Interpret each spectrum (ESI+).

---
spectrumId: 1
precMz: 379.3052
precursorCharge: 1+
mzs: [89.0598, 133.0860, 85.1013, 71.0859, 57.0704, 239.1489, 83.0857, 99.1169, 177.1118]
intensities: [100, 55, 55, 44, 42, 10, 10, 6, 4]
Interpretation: Composition C20H43O6+; not identified further. Eluted at 6.1 min.
Peaks: 57.0704 C4H9+; 71.0859 C5H11+; 83.0857 C6H11+; 85.1013 C6H13+; 89.0598 C4H9O2+; 99.1169 C7H15+; 133.0860 C6H13O3+; 177.1118 C8H17O4+; 239.1489 C10H23O6+

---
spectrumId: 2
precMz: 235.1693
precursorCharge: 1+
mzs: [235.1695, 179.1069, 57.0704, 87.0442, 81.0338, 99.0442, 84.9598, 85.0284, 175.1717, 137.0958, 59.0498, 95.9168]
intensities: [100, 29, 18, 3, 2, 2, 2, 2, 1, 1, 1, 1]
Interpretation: Composition C15H23O2+; not identified further. Eluted at 6.3 min.
Peaks: 57.0704 C4H9+; 59.0498 C3H7O+; 81.0338 C5H5O+; 85.0284 C4H5O2+; 87.0442 C4H7O2+; 99.0442 C5H7O2+; 137.0958 C9H13O+ (C6H10O lost); 179.1069 C11H15O2+ (C4H8 lost); 235.1695 C15H23O2+ (precursor)

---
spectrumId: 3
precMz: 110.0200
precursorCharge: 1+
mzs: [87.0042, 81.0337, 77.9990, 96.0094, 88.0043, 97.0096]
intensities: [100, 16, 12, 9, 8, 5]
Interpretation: Unassigned. Eluted at 6.4 min.

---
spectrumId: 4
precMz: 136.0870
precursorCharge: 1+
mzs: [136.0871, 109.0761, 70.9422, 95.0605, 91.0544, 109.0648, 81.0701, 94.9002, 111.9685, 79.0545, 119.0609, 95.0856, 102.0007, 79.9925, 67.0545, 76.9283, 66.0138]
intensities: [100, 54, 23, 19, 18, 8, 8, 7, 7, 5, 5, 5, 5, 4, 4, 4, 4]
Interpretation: Composition C7H10N3+; not identified further. Eluted at 6.4 min.
Peaks: 67.0545 C5H7+ (C2H3N3 lost); 79.0545 C6H7+ (CH3N3 lost); 81.0701 C6H9+ (CHN3 lost); 95.0605 C5H7N2+ (C2H3N lost); 109.0761 C6H9N2+ (HCN lost); 119.0609 C7H7N2+ (NH3 lost); 136.0871 C7H10N3+ (precursor)

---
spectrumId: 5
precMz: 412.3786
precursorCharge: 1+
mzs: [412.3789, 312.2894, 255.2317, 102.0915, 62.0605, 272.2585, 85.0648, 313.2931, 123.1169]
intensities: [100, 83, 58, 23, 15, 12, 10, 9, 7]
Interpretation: Likely formula C25H49NO3 ([M+H]+, ion C25H50NO3+). Class: Fatty Acyls. Eluted at 6.5 min.
Peaks: 62.0605 C2H8NO+; 85.0648 C5H9O+; 102.0915 C5H12NO+; 123.1169 C9H15+; 255.2317 C16H31O2+; 272.2585 C16H34NO2+; 312.2894 C19H38NO2+; 412.3789 C25H50NO3+ (precursor)
Possible structures for C25H49NO3 [M+H]+ (probability): CCCCCCCCCCCCCC(=O)OCCN1C(C)(C)CC(O)CC1(C)C (in silico) (0.18); not listed (0.82)

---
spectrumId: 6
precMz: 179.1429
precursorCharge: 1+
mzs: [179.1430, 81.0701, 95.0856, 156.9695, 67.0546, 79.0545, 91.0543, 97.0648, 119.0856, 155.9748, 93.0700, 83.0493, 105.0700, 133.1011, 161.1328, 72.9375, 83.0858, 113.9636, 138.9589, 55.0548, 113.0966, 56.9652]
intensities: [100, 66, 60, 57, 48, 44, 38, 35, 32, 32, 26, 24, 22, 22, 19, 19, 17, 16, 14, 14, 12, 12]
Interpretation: Composition C12H19O+; not identified further. Eluted at 6.5 min.
Peaks: 55.0548 C4H7+; 67.0546 C5H7+; 79.0545 C6H7+; 81.0701 C6H9+ (C6H10O lost); 83.0493 C5H7O+ (C7H12 lost); 83.0858 C6H11+ (C6H8O lost); 91.0543 C7H7+ (C5H12O lost); 93.0700 C7H9+ (C5H10O lost); 95.0856 C7H11+ (C5H8O lost); 97.0648 C6H9O+ (C6H10 lost); 105.0700 C8H9+ (C4H10O lost); 113.0966 C7H13O+ (C5H6 lost); 119.0856 C9H11+ (C3H8O lost); 133.1011 C10H13+ (C2H6O lost); 161.1328 C12H17+ (H2O lost); 179.1430 C12H19O+ (precursor)

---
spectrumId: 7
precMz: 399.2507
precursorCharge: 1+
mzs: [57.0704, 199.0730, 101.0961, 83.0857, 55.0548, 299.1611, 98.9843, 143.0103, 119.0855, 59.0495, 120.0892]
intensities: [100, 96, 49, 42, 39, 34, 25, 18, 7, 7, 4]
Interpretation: Best structure, with high confidence: Tri(butoxyethyl)phosphate, CCCCOCCOP(=O)(OCCOCCCC)OCCOCCCC (C18H39O7P, [M+H]+). Class: Organic phosphoric acids and derivatives. Eluted at 6.5 min.
Peaks: 55.0548 C4H7+; 57.0704 C4H9+ from *CCCC; 59.0495 C3H7O+; 83.0857 C6H11+; 98.9843 H4O4P+; 101.0961 C6H13O+ from *CCOCCCC; 119.0855 C9H11+; 143.0103 C2H8O5P+; 199.0730 C6H16O5P+; 299.1611 C12H28O6P+ from *OP(=O)(OCCOCCCC)OCCOCCCC
Possible structures for C18H39O7P [M+H]+ (probability): Tri(butoxyethyl)phosphate, CCCCOCCOP(=O)(OCCOCCCC)OCCOCCCC (0.97); not listed (0.03)

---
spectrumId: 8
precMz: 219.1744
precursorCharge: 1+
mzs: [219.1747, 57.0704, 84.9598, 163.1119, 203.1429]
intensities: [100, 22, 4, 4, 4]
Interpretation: Likely formula C15H22O ([M+H]+, ion C15H23O+). Eluted at 6.5 min.
Peaks: 57.0704 C4H9+; 163.1119 C11H15O+ (C4H8 lost); 203.1429 C14H19O+ (CH4 lost); 219.1747 C15H23O+ (precursor)
Possible structures for C15H22O [M+H]+ (probability): 3,5-Di-tert-butylbenzaldehyde, CC(C)(C)c1cc(C=O)cc(C(C)(C)C)c1 (0.13); not listed (0.87)

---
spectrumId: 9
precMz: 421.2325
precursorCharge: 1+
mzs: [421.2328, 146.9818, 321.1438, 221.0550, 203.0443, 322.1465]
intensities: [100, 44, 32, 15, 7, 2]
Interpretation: Likely formula C18H39O7P ([M+Na]+, ion C18H39NaO7P+). Eluted at 6.6 min.
Peaks: 146.9818 C2H5NaO4P+; 203.0443 C6H13NaO4P+; 221.0550 C6H15NaO5P+; 321.1438 C12H27NaO6P+; 421.2328 C18H39NaO7P+ (precursor)
Possible structures for C18H39O7P [M+Na]+ (probability): Tri(butoxyethyl)phosphate, CCCCOCCOP(=O)(OCCOCCCC)OCCOCCCC (0.17); not listed (0.83)

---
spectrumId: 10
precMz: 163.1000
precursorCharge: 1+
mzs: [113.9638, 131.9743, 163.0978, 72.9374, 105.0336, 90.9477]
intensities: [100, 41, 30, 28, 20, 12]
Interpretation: Not annotated. Eluted at 6.6 min.

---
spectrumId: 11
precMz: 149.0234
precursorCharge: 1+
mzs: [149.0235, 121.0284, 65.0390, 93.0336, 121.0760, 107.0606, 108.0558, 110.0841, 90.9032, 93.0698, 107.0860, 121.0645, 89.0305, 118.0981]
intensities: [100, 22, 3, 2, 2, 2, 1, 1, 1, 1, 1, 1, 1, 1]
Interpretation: Composition C8H5O3+; not identified further. Eluted at 6.7 min.
Peaks: 65.0390 C5H5+ (C3O3 lost); 93.0336 C6H5O+ (C2O2 lost); 121.0284 C7H5O2+ (CO lost); 149.0235 C8H5O3+ (precursor)

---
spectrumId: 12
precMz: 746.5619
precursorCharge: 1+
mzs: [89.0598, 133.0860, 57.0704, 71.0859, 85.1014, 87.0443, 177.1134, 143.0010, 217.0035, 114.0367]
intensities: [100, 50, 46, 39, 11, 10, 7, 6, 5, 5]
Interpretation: Likely formula C37H76O13 ([M+NH4]+, ion C37H80NO13+). Class: Organooxygen compounds. Eluted at 6.9 min.
Peaks: 57.0704 C4H9+; 71.0859 C5H11+; 85.1014 C6H13+; 87.0443 C4H7O2+; 89.0598 C4H9O2+; 133.0860 C6H13O3+
Possible structures for C37H76O13 [M+NH4]+ (probability): CCCCCCCCCCCCCOCCOCCOCCOCCOCCOCCOCCOCCOCCOCCOCCOCCO (0.30); CC(C)CCCCCCCCCCOCCOCCOCCOCCOCCOCCOCCOCCOCCOCCOCCOCCO (0.06); not listed (0.64)

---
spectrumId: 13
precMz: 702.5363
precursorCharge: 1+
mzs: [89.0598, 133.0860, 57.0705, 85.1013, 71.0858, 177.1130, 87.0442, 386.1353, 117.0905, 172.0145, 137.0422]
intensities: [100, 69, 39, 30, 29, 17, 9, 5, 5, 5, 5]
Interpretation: Likely formula C35H72O12 ([M+NH4]+, ion C35H76NO12+). Class: Organooxygen compounds. Eluted at 6.9 min.
Peaks: 57.0705 C4H9+; 71.0858 C5H11+; 85.1013 C6H13+; 87.0442 C4H7O2+; 89.0598 C4H9O2+; 117.0905 C6H13O2+; 133.0860 C6H13O3+; 177.1130 C8H17O4+
Possible structures for C35H72O12 [M+NH4]+ (probability): CCCCCCCCCCCCCOCCOCCOCCOCCOCCOCCOCCOCCOCCOCCOCCO (0.30); CC(C)CCCCCCCCCCOCCOCCOCCOCCOCCOCCOCCOCCOCCOCCOCCO (0.08); not listed (0.62)

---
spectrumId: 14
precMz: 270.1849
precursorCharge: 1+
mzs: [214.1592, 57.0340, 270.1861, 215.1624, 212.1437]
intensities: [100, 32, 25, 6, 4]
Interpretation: Likely formula C18H23NO ([M+H]+, ion C18H24NO+). Eluted at 6.9 min.
Peaks: 57.0340 C3H5O+; 212.1437 C15H18N+ (C3H6O lost); 214.1592 C15H20N+ (C3H4O lost); 270.1861 C18H24NO+ (precursor)

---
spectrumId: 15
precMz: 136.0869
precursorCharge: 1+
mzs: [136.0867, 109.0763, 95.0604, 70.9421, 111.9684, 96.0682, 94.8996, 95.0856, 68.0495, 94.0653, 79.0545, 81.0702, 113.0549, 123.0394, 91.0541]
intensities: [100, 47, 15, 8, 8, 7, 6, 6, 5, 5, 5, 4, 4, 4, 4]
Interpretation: Composition C7H10N3+; not identified further. Eluted at 6.9 min.
Peaks: 68.0495 C4H6N+ (C3H4N2 lost); 79.0545 C6H7+ (CH3N3 lost); 81.0702 C6H9+ (CHN3 lost); 94.0653 C6H8N+ (CH2N2 lost); 95.0604 C5H7N2+ (C2H3N lost); 109.0763 C6H9N2+ (HCN lost); 136.0867 C7H10N3+ (precursor)

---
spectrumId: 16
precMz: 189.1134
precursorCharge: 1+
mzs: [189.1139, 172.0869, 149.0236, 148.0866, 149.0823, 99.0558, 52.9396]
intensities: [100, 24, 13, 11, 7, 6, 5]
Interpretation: Composition C10H13N4+; not identified further. Eluted at 7.0 min.
Peaks: 148.0866 C8H10N3+ (C2H3N lost); 149.0823 C7H9N4+ (C3H4 lost); 172.0869 C10H10N3+ (NH3 lost); 189.1139 C10H13N4+ (precursor)

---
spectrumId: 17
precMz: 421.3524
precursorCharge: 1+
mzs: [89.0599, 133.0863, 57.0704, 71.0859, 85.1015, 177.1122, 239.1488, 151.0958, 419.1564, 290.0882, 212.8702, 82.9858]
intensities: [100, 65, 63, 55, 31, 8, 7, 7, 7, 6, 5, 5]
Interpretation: Likely formula C23H48O6 ([M+H]+, ion C23H49O6+). Class: Organooxygen compounds. Eluted at 7.0 min.
Peaks: 57.0704 C4H9+; 71.0859 C5H11+; 85.1015 C6H13+; 151.0958 C6H15O4+; 239.1488 C10H23O6+
Possible structures for C23H48O6 [M+H]+ (probability): 2-[2-[2-[2-(2-tridecoxyethoxy)ethoxy]ethoxy]ethoxy]ethanol, CCCCCCCCCCCCCOCCOCCOCCOCCOCCO (0.48); not listed (0.52)

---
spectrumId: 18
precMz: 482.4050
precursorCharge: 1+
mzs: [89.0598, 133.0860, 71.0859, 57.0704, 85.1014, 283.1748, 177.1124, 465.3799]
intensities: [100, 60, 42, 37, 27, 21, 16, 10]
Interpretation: Likely formula C25H52O7 ([M+NH4]+, ion C25H56NO7+). Class: Organooxygen compounds. Eluted at 7.1 min.
Peaks: 57.0704 C4H9+; 71.0859 C5H11+; 85.1014 C6H13+; 283.1748 C12H27O7+; 465.3799 C25H53O7+ (NH3 lost)
Possible structures for C25H52O7 [M+NH4]+ (probability): CCCCCCCCCCCCCOCCOCCOCCOCCOCCOCCO (0.30); CC(C)CCCCCCCCCCOCCOCCOCCOCCOCCOCCO (0.11); not listed (0.59)

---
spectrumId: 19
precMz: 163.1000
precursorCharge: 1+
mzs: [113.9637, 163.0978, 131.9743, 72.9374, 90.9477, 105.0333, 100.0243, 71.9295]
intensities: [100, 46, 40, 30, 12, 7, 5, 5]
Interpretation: No confident match or formula. Eluted at 7.2 min.

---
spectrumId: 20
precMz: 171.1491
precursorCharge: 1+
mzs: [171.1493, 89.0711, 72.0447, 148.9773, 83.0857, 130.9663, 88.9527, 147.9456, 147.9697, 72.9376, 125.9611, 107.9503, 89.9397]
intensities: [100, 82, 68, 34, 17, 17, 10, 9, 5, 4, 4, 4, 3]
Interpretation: Likely formula C9H18N2O ([M+H]+, ion C9H19N2O+). Eluted at 7.2 min.
Peaks: 72.0447 C3H6NO+ (C6H13N lost); 83.0857 C6H11+ (C3H8N2O lost); 89.0711 C3H9N2O+ (C6H10 lost); 171.1493 C9H19N2O+ (precursor)
Possible structures for C9H18N2O [M+H]+ (probability): 3-Cyclohexyl-1,1-dimethylurea, CN(C)C(=O)NC1CCCCC1 (0.46); not listed (0.54)

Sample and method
Organism: Homo sapiens
MS platform: Q Exactive
Run details: material: saliva; extract: 80% methanol; time: 10:00 h
Data set: SEED - Saliva Dataset
Repository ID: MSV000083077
